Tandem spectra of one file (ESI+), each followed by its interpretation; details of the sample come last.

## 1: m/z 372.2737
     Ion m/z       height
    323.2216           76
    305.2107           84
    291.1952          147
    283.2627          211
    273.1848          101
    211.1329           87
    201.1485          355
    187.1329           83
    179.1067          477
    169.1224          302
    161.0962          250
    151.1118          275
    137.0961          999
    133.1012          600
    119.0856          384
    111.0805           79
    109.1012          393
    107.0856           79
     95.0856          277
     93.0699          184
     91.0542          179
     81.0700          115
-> Likely formula C20H34O5 ([M+NH4]+, ion C20H38NO5+). Retention 320 s.
Assigned peaks: 81.0700 C6H9+ | 91.0542 C7H7+ | 93.0699 C7H9+ | 95.0856 C7H11+ | 107.0856 C8H11+ | 109.1012 C8H13+ | 111.0805 C7H11O+ | 119.0856 C9H11+ | 133.1012 C10H13+ | 137.0961 C9H13O+ | 151.1118 C10H15O+ | 161.0962 C11H13O+ | 169.1224 C10H17O2+ | 179.1067 C11H15O2+ | 187.1329 C10H19O3+ | 201.1485 C11H21O3+ | 211.1329 C12H19O3+ | 273.1848 C18H25O2+ (C2H13NO3 lost) | 283.2627 C18H35O2+ (C2H3NO3 lost) | 291.1952 C18H27O3+ (C2H11NO2 lost) | 305.2107 C19H29O3+ (CH9NO2 lost) | 323.2216 C19H31O4+ (CH7NO lost)

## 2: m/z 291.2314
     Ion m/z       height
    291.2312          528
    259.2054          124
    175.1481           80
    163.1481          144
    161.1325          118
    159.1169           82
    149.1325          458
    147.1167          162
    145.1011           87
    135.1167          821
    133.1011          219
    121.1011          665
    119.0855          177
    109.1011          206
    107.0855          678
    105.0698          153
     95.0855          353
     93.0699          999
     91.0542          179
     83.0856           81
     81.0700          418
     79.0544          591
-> The ion is C19H31O2+. Class: Fatty Acyls. Retention 324 s.
Assigned peaks: 79.0544 C6H7+ | 81.0700 C6H9+ | 83.0856 C6H11+ | 91.0542 C7H7+ | 93.0699 C7H9+ | 95.0855 C7H11+ | 105.0698 C8H9+ | 107.0855 C8H11+ | 109.1011 C8H13+ | 119.0855 C9H11+ | 121.1011 C9H13+ | 133.1011 C10H13+ | 135.1167 C10H15+ | 145.1011 C11H13+ | 147.1167 C11H15+ | 149.1325 C11H17+ | 159.1169 C12H15+ | 161.1325 C12H17+ | 163.1481 C12H19+ | 175.1481 C13H19+ | 259.2054 C18H27O+ (CH4O lost) | 291.2312 C19H31O2+ (precursor)

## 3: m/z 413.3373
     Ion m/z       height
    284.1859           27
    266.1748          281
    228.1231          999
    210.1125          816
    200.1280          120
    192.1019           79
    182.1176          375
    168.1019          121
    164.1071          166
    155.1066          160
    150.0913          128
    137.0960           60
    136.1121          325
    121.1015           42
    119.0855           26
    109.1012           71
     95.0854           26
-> Tentative composition C23H45N2O4+. Retention 341 s.
Assigned peaks: 109.1012 C8H13+ | 121.1015 C9H13+ | 136.1121 C9H14N+ | 137.0960 C9H13O+ | 150.0913 C9H12NO+ | 155.1066 C9H15O2+ | 164.1071 C10H14NO+ | 168.1019 C9H14NO2+ | 182.1176 C10H16NO2+ | 192.1019 C11H14NO2+ | 200.1280 C10H18NO3+ | 210.1125 C11H16NO3+ | 228.1231 C11H18NO4+

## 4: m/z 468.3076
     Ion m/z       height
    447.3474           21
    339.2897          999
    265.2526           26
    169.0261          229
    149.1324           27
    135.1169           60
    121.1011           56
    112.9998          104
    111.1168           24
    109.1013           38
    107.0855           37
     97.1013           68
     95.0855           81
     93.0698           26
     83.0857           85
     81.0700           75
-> Likely formula C22H43O7P ([M+NH4]+, ion C22H47NO7P+). Class: Glycerophospholipids. Retention 335 s.
Assigned peaks: 81.0700 C6H9+ | 83.0857 C6H11+ | 95.0855 C7H11+ | 97.1013 C7H13+ | 112.9998 CH6O4P+ | 121.1011 C9H13+ | 135.1169 C10H15+ | 169.0261 C4H10O5P+ | 339.2897 C21H39O3+
Candidates for C22H43O7P [M+NH4]+, with the chance of each: CCCCCCCCC=CCCCCCCCC(=O)OCC(O)COP(=O)(O)OC (49%) | CCCCCCCCC=CCCCCCCCC(=O)OC(CO)COP(=O)(O)OC (7%) | not listed (44%)

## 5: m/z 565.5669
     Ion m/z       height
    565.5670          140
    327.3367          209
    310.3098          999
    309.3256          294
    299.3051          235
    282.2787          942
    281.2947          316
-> The ion is C36H73N2O2+. Retention 427 s.
Assigned peaks: 281.2947 C18H37N2+ | 282.2787 C18H36NO+ | 299.3051 C18H39N2O+ | 309.3256 C20H41N2+ | 310.3098 C20H40NO+ | 327.3367 C20H43N2O+ | 565.5670 C36H73N2O2+ (precursor)

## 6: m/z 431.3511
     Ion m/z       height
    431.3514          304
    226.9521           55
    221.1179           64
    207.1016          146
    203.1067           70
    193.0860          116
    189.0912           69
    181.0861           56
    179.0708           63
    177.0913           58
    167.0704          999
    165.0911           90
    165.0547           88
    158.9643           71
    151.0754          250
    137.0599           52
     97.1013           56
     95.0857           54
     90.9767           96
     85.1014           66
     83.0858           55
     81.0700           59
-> The ion is C28H47O3+. Retention 391 s.
Assigned peaks: 81.0700 C6H9+ | 83.0858 C6H11+ | 85.1014 C6H13+ | 95.0857 C7H11+ | 97.1013 C7H13+ | 137.0599 C8H9O2+ | 151.0754 C9H11O2+ | 165.0547 C9H9O3+ | 165.0911 C10H13O2+ | 167.0704 C9H11O3+ | 177.0913 C11H13O2+ | 179.0708 C10H11O3+ | 181.0861 C10H13O3+ | 189.0912 C12H13O2+ | 193.0860 C11H13O3+ | 203.1067 C13H15O2+ | 207.1016 C12H15O3+ | 221.1179 C13H17O3+ | 431.3514 C28H47O3+ (precursor)

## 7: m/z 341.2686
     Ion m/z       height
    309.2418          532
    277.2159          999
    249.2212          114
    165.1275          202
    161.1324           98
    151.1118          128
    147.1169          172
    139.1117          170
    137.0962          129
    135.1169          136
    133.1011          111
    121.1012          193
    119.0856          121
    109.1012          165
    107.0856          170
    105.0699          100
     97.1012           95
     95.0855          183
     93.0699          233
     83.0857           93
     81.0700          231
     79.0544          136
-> Likely formula C20H36O4 ([M+H]+, ion C20H37O4+). Retention 335 s.
Assigned peaks: 79.0544 C6H7+ | 81.0700 C6H9+ | 83.0857 C6H11+ | 93.0699 C7H9+ | 95.0855 C7H11+ | 97.1012 C7H13+ | 105.0699 C8H9+ | 107.0856 C8H11+ | 109.1012 C8H13+ | 119.0856 C9H11+ | 121.1012 C9H13+ | 133.1011 C10H13+ | 135.1169 C10H15+ | 137.0962 C9H13O+ | 139.1117 C9H15O+ | 147.1169 C11H15+ | 151.1118 C10H15O+ | 161.1324 C12H17+ | 165.1275 C11H17O+ | 249.2212 C17H29O+ (C3H8O3 lost) | 277.2159 C18H29O2+ (C2H8O2 lost) | 309.2418 C19H33O3+ (CH4O lost)

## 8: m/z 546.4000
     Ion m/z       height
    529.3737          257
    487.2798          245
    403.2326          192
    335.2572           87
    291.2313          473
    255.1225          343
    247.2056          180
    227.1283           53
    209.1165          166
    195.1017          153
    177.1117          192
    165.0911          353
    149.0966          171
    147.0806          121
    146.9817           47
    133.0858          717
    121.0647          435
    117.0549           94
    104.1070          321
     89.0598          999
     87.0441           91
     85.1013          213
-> The ion is C29H56NO8+. Class: Phenol ethers. Retention 324 s.
Assigned peaks: 85.1013 C6H13+ | 87.0441 C4H7O2+ | 117.0549 C5H9O3+ | 121.0647 C8H9O+ | 147.0806 C10H11O+ | 149.0966 C10H13O+ | 165.0911 C10H13O2+ | 195.1017 C11H15O3+ | 209.1165 C12H17O3+ | 227.1283 C12H19O4+ | 247.2056 C17H27O+ | 255.1225 C13H19O5+ | 291.2313 C19H31O2+ | 403.2326 C20H35O8+ | 529.3737 C29H53O8+ (NH3 lost)

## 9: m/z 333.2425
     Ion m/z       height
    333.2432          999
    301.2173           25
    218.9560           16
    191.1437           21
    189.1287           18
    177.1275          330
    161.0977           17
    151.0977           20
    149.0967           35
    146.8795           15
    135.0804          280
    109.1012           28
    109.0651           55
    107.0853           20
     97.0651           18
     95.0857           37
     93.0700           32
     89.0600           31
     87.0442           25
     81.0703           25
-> The ion is C21H33O3+. Retention 339 s.
Assigned peaks: 81.0703 C6H9+ | 87.0442 C4H7O2+ | 93.0700 C7H9+ | 95.0857 C7H11+ | 97.0651 C6H9O+ | 107.0853 C8H11+ | 109.0651 C7H9O+ | 109.1012 C8H13+ | 135.0804 C9H11O+ | 149.0967 C10H13O+ | 177.1275 C12H17O+ | 191.1437 C13H19O+ | 301.2173 C20H29O2+ (CH4O lost) | 333.2432 C21H33O3+ (precursor)

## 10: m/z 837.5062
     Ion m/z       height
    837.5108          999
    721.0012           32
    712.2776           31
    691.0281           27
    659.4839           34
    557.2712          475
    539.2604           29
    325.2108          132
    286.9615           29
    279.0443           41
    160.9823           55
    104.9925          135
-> Unassigned. Retention 390 s.

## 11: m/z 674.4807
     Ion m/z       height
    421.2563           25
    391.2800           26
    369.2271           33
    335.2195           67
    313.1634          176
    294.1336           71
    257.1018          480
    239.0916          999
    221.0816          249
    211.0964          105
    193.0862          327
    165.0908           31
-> Not annotated. Retention 361 s.

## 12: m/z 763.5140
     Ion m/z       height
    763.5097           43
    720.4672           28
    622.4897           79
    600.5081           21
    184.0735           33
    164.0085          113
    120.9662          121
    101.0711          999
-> No annotation. Retention 462 s.

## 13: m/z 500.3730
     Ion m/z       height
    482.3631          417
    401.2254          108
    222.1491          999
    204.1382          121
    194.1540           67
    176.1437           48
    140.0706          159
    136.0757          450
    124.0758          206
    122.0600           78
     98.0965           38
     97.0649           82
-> The ion is C31H50NO4+. Retention 348 s.
Assigned peaks: 97.0649 C6H9O+ | 122.0600 C7H8NO+ | 124.0758 C7H10NO+ | 136.0757 C8H10NO+ | 140.0706 C7H10NO2+ | 176.1437 C12H18N+ | 194.1540 C12H20NO+ | 204.1382 C13H18NO+ | 222.1491 C13H20NO2+ | 482.3631 C31H48NO3+ (H2O lost)

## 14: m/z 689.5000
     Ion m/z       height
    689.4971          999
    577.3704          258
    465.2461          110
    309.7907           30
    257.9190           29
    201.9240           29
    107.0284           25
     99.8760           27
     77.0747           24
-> Unassigned. Retention 440 s.

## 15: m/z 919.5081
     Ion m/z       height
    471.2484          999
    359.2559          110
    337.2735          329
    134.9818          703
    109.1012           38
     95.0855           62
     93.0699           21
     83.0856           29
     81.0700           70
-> The ion is C44H82NaO14P2+. Retention 316 s.
Assigned peaks: 81.0700 C6H9+ | 95.0855 C7H11+ | 134.9818 CH5NaO4P+ | 337.2735 C21H37O3+ | 359.2559 C21H36NaO3+ | 471.2484 C22H41NaO7P+

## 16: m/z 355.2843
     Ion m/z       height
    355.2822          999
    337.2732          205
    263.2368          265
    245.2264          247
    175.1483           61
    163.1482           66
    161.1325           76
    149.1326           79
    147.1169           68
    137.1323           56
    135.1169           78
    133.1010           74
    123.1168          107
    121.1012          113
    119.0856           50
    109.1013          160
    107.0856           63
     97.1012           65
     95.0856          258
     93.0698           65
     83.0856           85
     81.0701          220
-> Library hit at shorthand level: MG 18:2 | C21H38O4 | [M+H]+. Compound class: monoacylglycerol. Retention 332 s.
Assigned peaks: 81.0701 C6H9+ | 83.0856 C6H11+ | 93.0698 C7H9+ | 95.0856 C7H11+ | 97.1012 C7H13+ | 107.0856 C8H11+ | 109.1013 C8H13+ | 119.0856 C9H11+ | 121.1012 C9H13+ | 123.1168 C9H15+ | 133.1010 C10H13+ | 135.1169 C10H15+ | 137.1323 C10H17+ | 147.1169 C11H15+ | 149.1326 C11H17+ | 161.1325 C12H17+ | 163.1482 C12H19+ | 175.1483 C13H19+ | 245.2264 C18H29+ | 263.2368 C18H31O+ (C3H8O3 lost) | 337.2732 C21H37O3+ (H2O lost) | 355.2822 C21H39O4+ (precursor)

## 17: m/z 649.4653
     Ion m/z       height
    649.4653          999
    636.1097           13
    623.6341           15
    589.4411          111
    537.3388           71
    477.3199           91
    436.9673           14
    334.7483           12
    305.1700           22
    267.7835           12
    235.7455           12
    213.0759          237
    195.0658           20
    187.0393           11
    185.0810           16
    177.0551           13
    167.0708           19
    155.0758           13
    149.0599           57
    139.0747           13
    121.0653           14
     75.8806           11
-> Likely formula C36H66O8 ([M+Na]+, ion C36H66NaO8+). Retention 394 s.
Assigned peaks: 121.0653 C8H9O+ | 139.0747 C8H11O2+ | 149.0599 C9H9O2+ | 167.0708 C9H11O3+ | 177.0551 C10H9O3+ | 185.0810 C9H13O4+ | 187.0393 C11H7O3+ | 195.0658 C10H11O4+ | 213.0759 C10H13O5+ | 477.3199 C26H46NaO6+ | 537.3388 C28H50NaO8+ | 649.4653 C36H66NaO8+ (precursor)

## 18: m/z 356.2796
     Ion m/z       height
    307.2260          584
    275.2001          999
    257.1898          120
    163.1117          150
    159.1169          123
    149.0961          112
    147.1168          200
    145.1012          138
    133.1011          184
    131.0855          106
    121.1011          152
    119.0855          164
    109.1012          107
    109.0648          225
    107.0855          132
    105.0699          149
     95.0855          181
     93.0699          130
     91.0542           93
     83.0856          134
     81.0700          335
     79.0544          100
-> The ion is C20H38NO4+. Retention 329 s.
Assigned peaks: 79.0544 C6H7+ | 81.0700 C6H9+ | 83.0856 C6H11+ | 91.0542 C7H7+ | 93.0699 C7H9+ | 95.0855 C7H11+ | 105.0699 C8H9+ | 107.0855 C8H11+ | 109.0648 C7H9O+ | 109.1012 C8H13+ | 119.0855 C9H11+ | 121.1011 C9H13+ | 131.0855 C10H11+ | 133.1011 C10H13+ | 145.1012 C11H13+ | 147.1168 C11H15+ | 149.0961 C10H13O+ | 159.1169 C12H15+ | 163.1117 C11H15O+ | 257.1898 C18H25O+ (C2H13NO3 lost) | 275.2001 C18H27O2+ (C2H11NO2 lost) | 307.2260 C19H31O3+ (CH7NO lost)

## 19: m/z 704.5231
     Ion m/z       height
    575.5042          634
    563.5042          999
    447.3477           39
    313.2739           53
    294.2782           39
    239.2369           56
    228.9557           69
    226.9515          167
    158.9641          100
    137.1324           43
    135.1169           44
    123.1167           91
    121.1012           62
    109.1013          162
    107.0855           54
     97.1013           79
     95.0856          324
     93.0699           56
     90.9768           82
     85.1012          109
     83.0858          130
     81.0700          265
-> PE 33:1, C38H74NO8P, [M+H]+; phosphatidylethanolamine by its class-specific fragments. Only the total of carbons and double bonds is known. Retention 463 s.
Assigned peaks: 81.0700 C6H9+ | 83.0858 C6H11+ | 85.1012 C6H13+ | 93.0699 C7H9+ | 95.0856 C7H11+ | 97.1013 C7H13+ | 107.0855 C8H11+ | 109.1013 C8H13+ | 121.1012 C9H13+ | 123.1167 C9H15+ | 135.1169 C10H15+ | 137.1324 C10H17+ | 239.2369 C16H31O+ | 313.2739 C19H37O3+ | 563.5042 C36H67O4+ | 575.5042 C37H67O4+

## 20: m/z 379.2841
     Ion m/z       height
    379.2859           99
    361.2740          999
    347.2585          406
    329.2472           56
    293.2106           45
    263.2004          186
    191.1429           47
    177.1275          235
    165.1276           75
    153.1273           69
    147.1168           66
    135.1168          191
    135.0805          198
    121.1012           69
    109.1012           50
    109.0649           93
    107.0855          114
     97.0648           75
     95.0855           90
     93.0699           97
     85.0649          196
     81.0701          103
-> The ion is C23H39O4+. Retention 333 s.
Assigned peaks: 81.0701 C6H9+ | 85.0649 C5H9O+ | 93.0699 C7H9+ | 95.0855 C7H11+ | 97.0648 C6H9O+ | 107.0855 C8H11+ | 109.0649 C7H9O+ | 109.1012 C8H13+ | 121.1012 C9H13+ | 135.0805 C9H11O+ | 135.1168 C10H15+ | 147.1168 C11H15+ | 153.1273 C10H17O+ | 165.1276 C11H17O+ | 177.1275 C12H17O+ | 191.1429 C13H19O+ | 263.2004 C17H27O2+ | 293.2106 C18H29O3+ (C5H10O lost) | 329.2472 C22H33O2+ (CH6O2 lost) | 347.2585 C22H35O3+ (CH4O lost) | 361.2740 C23H37O3+ (H2O lost) | 379.2859 C23H39O4+ (precursor)

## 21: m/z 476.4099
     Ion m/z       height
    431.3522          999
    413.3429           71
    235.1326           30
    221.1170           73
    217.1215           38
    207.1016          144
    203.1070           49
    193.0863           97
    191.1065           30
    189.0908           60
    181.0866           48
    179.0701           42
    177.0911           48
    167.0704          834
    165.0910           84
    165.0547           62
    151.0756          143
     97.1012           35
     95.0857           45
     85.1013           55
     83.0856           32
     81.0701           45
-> C30H54NO3+ fits the precursor and fragments; [M+H]+ of C30H53NO3. Structure not assigned. Retention 394 s.
Assigned peaks: 81.0701 C6H9+ | 85.1013 C6H13+ | 95.0857 C7H11+ | 151.0756 C9H11O2+ | 165.0547 C9H9O3+ | 165.0910 C10H13O2+ | 167.0704 C9H11O3+ | 177.0911 C11H13O2+ | 179.0701 C10H11O3+ | 181.0866 C10H13O3+ | 189.0908 C12H13O2+ | 193.0863 C11H13O3+ | 203.1070 C13H15O2+ | 207.1016 C12H15O3+ | 221.1170 C13H17O3+ | 413.3429 C28H45O2+ (C2H9NO lost) | 431.3522 C28H47O3+ (C2H7N lost)

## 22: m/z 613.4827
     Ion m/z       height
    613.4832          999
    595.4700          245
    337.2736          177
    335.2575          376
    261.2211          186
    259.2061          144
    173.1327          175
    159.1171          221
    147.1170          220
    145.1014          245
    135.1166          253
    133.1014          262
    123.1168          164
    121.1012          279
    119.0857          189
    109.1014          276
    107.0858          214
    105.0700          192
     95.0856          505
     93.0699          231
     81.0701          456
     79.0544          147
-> Likely formula C39H64O5 ([M+H]+, ion C39H65O5+). Class: Glycerolipids. Retention 369 s.
Assigned peaks: 79.0544 C6H7+ | 81.0701 C6H9+ | 93.0699 C7H9+ | 95.0856 C7H11+ | 105.0700 C8H9+ | 107.0858 C8H11+ | 109.1014 C8H13+ | 119.0857 C9H11+ | 121.1012 C9H13+ | 123.1168 C9H15+ | 133.1014 C10H13+ | 135.1166 C10H15+ | 145.1014 C11H13+ | 147.1170 C11H15+ | 159.1171 C12H15+ | 173.1327 C13H17+ | 259.2061 C18H27O+ | 261.2211 C18H29O+ | 335.2575 C21H35O3+ | 337.2736 C21H37O3+ | 595.4700 C39H63O4+ (H2O lost) | 613.4832 C39H65O5+ (precursor)

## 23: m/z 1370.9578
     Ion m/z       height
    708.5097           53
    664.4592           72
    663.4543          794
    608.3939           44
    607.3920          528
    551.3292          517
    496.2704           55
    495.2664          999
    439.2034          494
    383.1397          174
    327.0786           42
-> No confident match or formula. Retention 457 s.

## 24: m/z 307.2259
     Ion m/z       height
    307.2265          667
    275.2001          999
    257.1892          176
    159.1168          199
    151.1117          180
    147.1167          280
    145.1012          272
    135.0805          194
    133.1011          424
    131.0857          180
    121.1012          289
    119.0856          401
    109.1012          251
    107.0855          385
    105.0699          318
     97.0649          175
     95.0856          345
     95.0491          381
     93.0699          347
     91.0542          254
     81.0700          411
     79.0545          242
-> The ion is C19H31O3+. Retention 314 s.
Assigned peaks: 79.0545 C6H7+ | 81.0700 C6H9+ | 91.0542 C7H7+ | 93.0699 C7H9+ | 95.0491 C6H7O+ | 95.0856 C7H11+ | 97.0649 C6H9O+ | 105.0699 C8H9+ | 107.0855 C8H11+ | 109.1012 C8H13+ | 119.0856 C9H11+ | 121.1012 C9H13+ | 131.0857 C10H11+ | 133.1011 C10H13+ | 135.0805 C9H11O+ | 145.1012 C11H13+ | 147.1167 C11H15+ | 151.1117 C10H15O+ | 159.1168 C12H15+ | 257.1892 C18H25O+ (CH6O2 lost) | 275.2001 C18H27O2+ (CH4O lost) | 307.2265 C19H31O3+ (precursor)

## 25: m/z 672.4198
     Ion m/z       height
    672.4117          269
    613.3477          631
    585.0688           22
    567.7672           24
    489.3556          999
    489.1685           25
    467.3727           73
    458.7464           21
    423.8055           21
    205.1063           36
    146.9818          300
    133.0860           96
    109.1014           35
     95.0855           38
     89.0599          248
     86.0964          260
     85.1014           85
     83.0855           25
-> [M+Na]+ of PC 25:1;O, C33H64NO9P. Retention 334 s.
Assigned peaks: 85.1014 C6H13+ | 86.0964 C5H12N+ | 146.9818 C2H5NaO4P+ | 613.3477 C30H55NaO9P+ (C3H9N lost)

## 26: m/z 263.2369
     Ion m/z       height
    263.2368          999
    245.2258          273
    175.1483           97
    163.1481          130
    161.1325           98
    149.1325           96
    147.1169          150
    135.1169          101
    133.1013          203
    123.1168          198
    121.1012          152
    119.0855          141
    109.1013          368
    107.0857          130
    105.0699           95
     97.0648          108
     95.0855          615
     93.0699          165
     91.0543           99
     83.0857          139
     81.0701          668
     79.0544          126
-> The ion is C18H31O+. Retention 315 s.
Assigned peaks: 79.0544 C6H7+ | 81.0701 C6H9+ | 83.0857 C6H11+ | 91.0543 C7H7+ | 93.0699 C7H9+ | 95.0855 C7H11+ | 97.0648 C6H9O+ | 105.0699 C8H9+ | 107.0857 C8H11+ | 109.1013 C8H13+ | 119.0855 C9H11+ | 121.1012 C9H13+ | 123.1168 C9H15+ | 133.1013 C10H13+ | 135.1169 C10H15+ | 147.1169 C11H15+ | 149.1325 C11H17+ | 161.1325 C12H17+ | 163.1481 C12H19+ | 175.1483 C13H19+ (C5H12O lost) | 245.2258 C18H29+ (H2O lost) | 263.2368 C18H31O+ (precursor)

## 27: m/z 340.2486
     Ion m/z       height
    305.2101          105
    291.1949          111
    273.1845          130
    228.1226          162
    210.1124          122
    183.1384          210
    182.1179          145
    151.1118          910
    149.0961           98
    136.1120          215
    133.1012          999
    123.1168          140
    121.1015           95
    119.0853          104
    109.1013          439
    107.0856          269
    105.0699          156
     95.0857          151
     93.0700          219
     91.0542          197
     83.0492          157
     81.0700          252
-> The ion is C19H34NO4+. Retention 323 s.
Assigned peaks: 81.0700 C6H9+ | 83.0492 C5H7O+ | 91.0542 C7H7+ | 93.0700 C7H9+ | 95.0857 C7H11+ | 105.0699 C8H9+ | 107.0856 C8H11+ | 109.1013 C8H13+ | 119.0853 C9H11+ | 121.1015 C9H13+ | 123.1168 C9H15+ | 133.1012 C10H13+ | 149.0961 C10H13O+ | 151.1118 C10H15O+ | 182.1179 C10H16NO2+ | 183.1384 C11H19O2+ | 210.1124 C11H16NO3+ | 228.1226 C11H18NO4+ | 273.1845 C18H25O2+ (CH9NO2 lost) | 291.1949 C18H27O3+ (CH7NO lost) | 305.2101 C19H29O3+ (H2O + NH3 lost)

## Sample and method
Organism or sample type: Zea mays
MS platform: Q-Exactive
Preparation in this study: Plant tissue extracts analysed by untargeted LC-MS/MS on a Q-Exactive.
Sample metadata: time: time point T4; material: sprout; treatment: uninoculated control
Title: Corn Time Laps II
